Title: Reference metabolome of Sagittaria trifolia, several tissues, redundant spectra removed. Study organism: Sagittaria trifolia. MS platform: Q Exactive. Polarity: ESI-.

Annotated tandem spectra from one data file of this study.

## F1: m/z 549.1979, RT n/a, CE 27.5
(59.0138 1000) = C2H3O2- | (71.0138 546) = C3H3O2- | (85.0295 94) = C4H5O2- |
(87.0087 33) | (89.0245 774) = C3H5O3- | (95.0140 35) |
(101.0245 272) = C4H5O3- | (113.0245 232) = C5H5O3- | (119.0351 299) = C4H7O4- |
(123.0089 34) | (131.0347 42) = C5H7O4- | (136.0166 70) |
(138.0322 70) | (143.0350 56) = C6H7O4- | (149.0455 35) |
(151.0402 90) = C8H7O3- | (153.0559 101) = C8H9O3- | (161.0458 63) = C6H9O5- |
(166.0273 67) | (179.0561 186) = C6H11O6- | (181.0506 83) = C9H9O4- |
(187.0395 31) | (188.0475 36) | (203.0714 129) = C12H11O3- |
(339.1242 71) = C20H19O5- | (369.1346 231) = C21H21O6- | (387.1452 217) = C21H23O7-
Annotation: C27H33O12-; most likely C27H34O12 as [M-H]-. No structure assigned.

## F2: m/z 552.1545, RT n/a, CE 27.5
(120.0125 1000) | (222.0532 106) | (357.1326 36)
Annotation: Unassigned.

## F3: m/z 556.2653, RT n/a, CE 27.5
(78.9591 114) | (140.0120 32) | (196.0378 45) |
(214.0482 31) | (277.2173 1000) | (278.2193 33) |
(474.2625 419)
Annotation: Unassigned.

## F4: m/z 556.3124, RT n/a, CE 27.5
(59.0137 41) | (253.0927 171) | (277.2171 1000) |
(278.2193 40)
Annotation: Not annotated.

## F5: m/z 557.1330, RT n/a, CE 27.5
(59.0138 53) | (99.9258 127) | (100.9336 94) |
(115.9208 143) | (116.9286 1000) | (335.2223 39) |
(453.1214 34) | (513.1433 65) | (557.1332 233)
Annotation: No annotation.

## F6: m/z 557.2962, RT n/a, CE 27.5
(59.0138 487) = C2H3O2- | (61.9883 63) | (69.0345 38) |
(69.0536 59) | (335.2228 1000) = C20H31O4- | (336.2259 31) |
(357.2635 31) | (557.3000 50) = C28H45O11- (precursor)
Annotation: C28H45O11-; most likely C26H42O9 as [M+CH3COO]-. No structure assigned. Likely class: Prenol lipids.

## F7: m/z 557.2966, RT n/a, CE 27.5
(59.0138 270) = C2H3O2- | (69.0346 53) = C4H5O- | (335.2227 1000) = C20H31O4- |
(336.2263 37) | (377.2332 45) = C22H33O5-
Annotation: The ion is C28H45O11-. Likely class: Prenol lipids.

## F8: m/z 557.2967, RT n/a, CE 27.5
(59.0138 792) = C2H3O2- | (71.0138 54) = C3H3O2- | (89.0244 64) = C3H5O3- |
(113.0246 32) | (179.0560 42) = C6H11O6- | (273.2224 231) = C19H29O- |
(335.2227 1000) = C20H31O4-
Annotation: The ion is C28H45O11-. Likely class: Prenol lipids.

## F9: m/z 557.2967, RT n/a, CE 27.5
(59.0138 653) = C2H3O2- | (61.9883 75) | (71.0138 291) = C3H3O2- |
(73.0295 77) = C3H5O2- | (83.0138 53) = C4H3O2- | (85.0295 160) = C4H5O2- |
(89.0245 130) = C3H5O3- | (95.0137 32) | (99.0089 34) |
(101.0244 240) = C4H5O3- | (113.0247 145) = C5H5O3- | (119.0351 38) |
(161.0455 166) = C6H9O5- | (179.0562 36) | (335.2222 84) |
(497.2761 1000) = C26H41O9- loss of C2H4O2 | (498.2785 46)
Annotation: The ion is C28H45O11-.

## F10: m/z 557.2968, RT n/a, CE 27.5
(59.0138 626) = C2H3O2- | (61.9882 31) | (71.0137 70) = C3H3O2- |
(89.0244 50) = C3H5O3- | (101.0245 45) = C4H5O3- | (113.0244 38) |
(116.9292 47) | (179.0561 50) = C6H11O6- | (273.2227 200) = C19H29O- |
(335.2228 1000) = C20H31O4- | (336.2246 35) | (497.2749 74) = C26H41O9- loss of C2H4O2 |
(557.2942 37) = C28H45O11- (precursor)
Annotation: The ion is C28H45O11-.

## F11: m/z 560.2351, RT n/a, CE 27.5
(59.0138 775) = C2H3O2- | (61.9882 75) | (71.0138 516) = C3H3O2- |
(73.0294 193) = C3H5O2- | (85.0295 48) = C4H5O2- | (89.0245 1000) = C3H5O3- |
(97.0294 35) | (99.0088 316) = C4H3O3- | (101.0244 357) = C4H5O3- |
(113.0247 92) = C5H5O3- | (119.0350 48) = C4H7O4- | (125.0246 98) = C6H5O3- |
(131.0352 163) = C5H7O4- | (149.0455 781) = C5H9O5- | (163.1129 54) = C11H15O- |
(191.0558 172) = C7H11O6- | (205.1231 187) = C13H17O2- | (221.0665 54) = C8H13O7- |
(233.0667 62) = C9H13O7- | (251.0771 69) = C9H15O8- | (293.0878 88) = C11H17O9- |
(517.2293 478) = C24H37O12- loss of HNCO
Annotation: Ion formula probably C25H38NO13-.

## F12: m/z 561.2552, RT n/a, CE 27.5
(59.0138 976) = C2H3O2- | (61.9882 67) | (71.0138 461) = C3H3O2- |
(73.0294 180) = C3H5O2- | (85.0295 56) = C4H5O2- | (89.0245 1000) = C3H5O3- |
(99.0088 273) = C4H3O3- | (101.0245 424) = C4H5O3- | (113.0243 109) = C5H5O3- |
(131.0352 177) = C5H7O4- | (143.0348 37) | (149.0456 848) = C5H9O5- |
(161.0452 62) = C6H9O5- | (191.0560 168) = C7H11O6- | (221.0671 89) = C8H13O7- |
(251.0770 86) = C9H15O8- | (293.0872 35) | (311.0980 49) = C11H19O10- |
(501.3029 118)
Annotation: The ion is C26H41O13-.

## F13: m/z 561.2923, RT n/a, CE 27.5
(59.0138 251) = C2H3O2- | (61.9883 228) | (71.0138 132) = C3H3O2- |
(73.0294 38) | (83.0503 56) = C5H7O- | (85.0294 39) |
(89.0243 101) = C3H5O3- | (96.9601 81) | (99.0453 44) = C5H7O2- |
(101.0246 107) = C4H5O3- | (113.0246 63) = C5H5O3- | (119.0351 42) = C4H7O4- |
(125.0971 58) = C8H13O- | (127.0767 63) = C7H11O2- | (153.0921 205) = C9H13O2- |
(161.0457 42) = C6H9O5- | (171.1026 326) = C9H15O3- | (185.1183 52) = C10H17O3- |
(197.1181 99) = C11H17O3- | (209.1184 676) = C12H17O3- | (237.1492 50) = C14H21O3- |
(253.0929 361) = C9H17O8- | (289.1809 171) = C18H25O3- | (307.1915 1000) = C18H27O4- |
(325.2020 624) = C18H29O5- | (474.2097 47) | (501.3087 80) |
(543.2814 301) = C27H43O11- loss of H2O
Annotation: The ion is C27H45O12-.

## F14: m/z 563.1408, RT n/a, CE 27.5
(57.0345 55) = C3H5O- | (61.9883 56) | (83.0139 72) = C4H3O2- |
(119.0502 41) = C8H7O- | (125.0245 1000) = C6H5O3- | (149.0244 93) = C8H5O3- |
(167.0352 79) = C8H7O4- | (189.0559 48) = C11H9O3- | (311.0559 47) = C17H11O6- |
(315.0873 300) = C17H15O6- | (339.0878 53) = C19H15O6- | (519.1503 102) = C25H27O12- loss of CO2 |
(563.1420 37) = C26H27O14- (precursor)
Annotation: C26H27O14-; most likely C26H28O14 as [M-H]-. No structure assigned.

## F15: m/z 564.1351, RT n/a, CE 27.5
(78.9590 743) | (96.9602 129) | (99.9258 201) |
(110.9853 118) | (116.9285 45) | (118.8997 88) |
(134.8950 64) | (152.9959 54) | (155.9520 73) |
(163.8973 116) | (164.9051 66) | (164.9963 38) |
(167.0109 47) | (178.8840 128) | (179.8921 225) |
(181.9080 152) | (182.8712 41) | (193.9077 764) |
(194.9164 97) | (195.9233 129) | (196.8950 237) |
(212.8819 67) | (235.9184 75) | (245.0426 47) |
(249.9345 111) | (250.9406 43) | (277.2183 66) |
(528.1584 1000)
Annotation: Unassigned.

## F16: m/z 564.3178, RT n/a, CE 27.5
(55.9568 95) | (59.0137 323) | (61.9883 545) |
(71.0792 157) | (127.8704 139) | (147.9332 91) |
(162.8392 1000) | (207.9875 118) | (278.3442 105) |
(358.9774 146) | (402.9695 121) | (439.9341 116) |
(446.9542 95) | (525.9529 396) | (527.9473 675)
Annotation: Unassigned.

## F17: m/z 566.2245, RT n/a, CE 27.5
(59.0139 95) = C2H3O2- | (61.9884 37) | (87.0089 110) = C3H3O3- |
(88.9882 90) = C2HO4- | (109.0296 54) = C6H5O2- | (112.9881 434) = C4HO4- |
(125.0244 37) | (130.9987 40) = C4H3O5- | (133.0295 57) = C8H5O2- |
(134.0375 52) | (135.0453 1000) = C8H7O2- | (137.0243 49) = C7H5O3- |
(139.0039 34) | (151.0036 58) | (161.0244 137) = C9H5O3- |
(163.0399 75) = C9H7O3- | (179.0349 782) = C9H7O4- | (191.0347 58) = C10H7O4- |
(219.0301 224) = C11H7O5- | (229.1447 257) = C12H21O4- | (237.1502 39) |
(255.1602 666) = C14H23O4- | (272.1867 916) = C14H26NO4- | (293.0304 315) = C13H9O8- |
(326.0666 36) | (404.1929 507) = C18H30NO9- | (434.2202 37) |
(488.1197 71)
Annotation: Ion formula probably C27H36NO12-.

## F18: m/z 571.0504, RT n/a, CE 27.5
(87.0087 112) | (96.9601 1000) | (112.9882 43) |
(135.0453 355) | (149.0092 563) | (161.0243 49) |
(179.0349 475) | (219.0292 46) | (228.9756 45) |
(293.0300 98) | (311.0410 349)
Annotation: Unknown.

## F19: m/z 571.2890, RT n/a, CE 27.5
(78.9591 550) = O3P- | (96.9697 111) = H2O4P- | (152.9960 522) = C3H6O5P- |
(241.0119 290) = C6H10O8P- | (255.2329 642) = C16H31O2- | (315.0491 72) = C9H16O10P- |
(391.2245 42) | (571.2888 1000) = C25H48O12P- (precursor)
Annotation: Lipid: LPI 16:0 (C25H49O12P, [M-H]-). The spectrum gives chain length, not branching or attachment site.

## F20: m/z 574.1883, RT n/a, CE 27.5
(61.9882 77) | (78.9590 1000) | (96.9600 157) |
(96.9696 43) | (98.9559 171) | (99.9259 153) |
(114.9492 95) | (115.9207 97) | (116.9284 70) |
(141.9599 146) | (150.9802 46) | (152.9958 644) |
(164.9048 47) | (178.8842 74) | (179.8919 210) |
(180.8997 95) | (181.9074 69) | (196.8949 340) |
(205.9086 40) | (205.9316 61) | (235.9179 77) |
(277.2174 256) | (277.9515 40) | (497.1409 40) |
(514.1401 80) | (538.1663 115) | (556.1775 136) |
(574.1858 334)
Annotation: No annotation.

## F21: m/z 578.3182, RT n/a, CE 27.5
(59.0138 87) = C2H3O2- | (61.9882 28) | (71.0139 60) = C3H3O2- |
(73.0295 18) = C3H5O2- | (83.0137 17) = C4H3O2- | (84.0455 15) |
(85.0294 30) = C4H5O2- | (101.0244 38) = C4H5O3- | (102.0561 272) = C4H8NO2- |
(113.0244 16) | (128.0354 421) = C5H6NO3- | (146.0459 69) = C5H8NO4- |
(287.2228 116) = C16H31O4- | (431.2656 48) = C22H39O8- | (449.2755 283) = C22H41O9- |
(534.3280 34) = C26H48NO10- loss of CO2 | (560.3047 46) | (578.3181 1000) = C27H48NO12- (precursor)
Annotation: The ion is C27H48NO12-.

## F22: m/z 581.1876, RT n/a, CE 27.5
(59.0138 92) = C2H3O2- | (93.0344 51) = C6H5O- | (121.0294 112) = C7H5O2- |
(122.0376 132) = C7H6O2-• | (123.0450 62) = C7H7O2- | (128.9015 156) |
(135.0454 52) = C8H7O2- | (149.0244 598) = C8H5O3- | (150.0323 864) = C8H6O3-• |
(151.0400 248) = C8H7O3- | (152.0113 55) | (163.0399 113) = C9H7O3- |
(164.0479 593) = C9H8O3-• | (165.0556 932) = C9H9O3- | (179.0713 122) = C10H11O3- |
(180.0428 74) | (181.0503 158) = C9H9O4- | (193.0143 178) = C9H5O5- |
(195.0664 438) = C10H11O4- | (205.0493 54) | (208.0379 393) = C10H8O5-• |
(223.0612 934) = C11H11O5- | (265.0718 135) = C13H13O6- | (389.1608 175) = C21H25O7- |
(419.1343 1000) = C21H23O9- | (420.1375 60) | (461.1447 45) = C23H25O10- |
(581.1870 727) = C27H33O14- (precursor)
Annotation: C27H33O14-; most likely C27H34O14 as [M-H]-. No structure assigned.
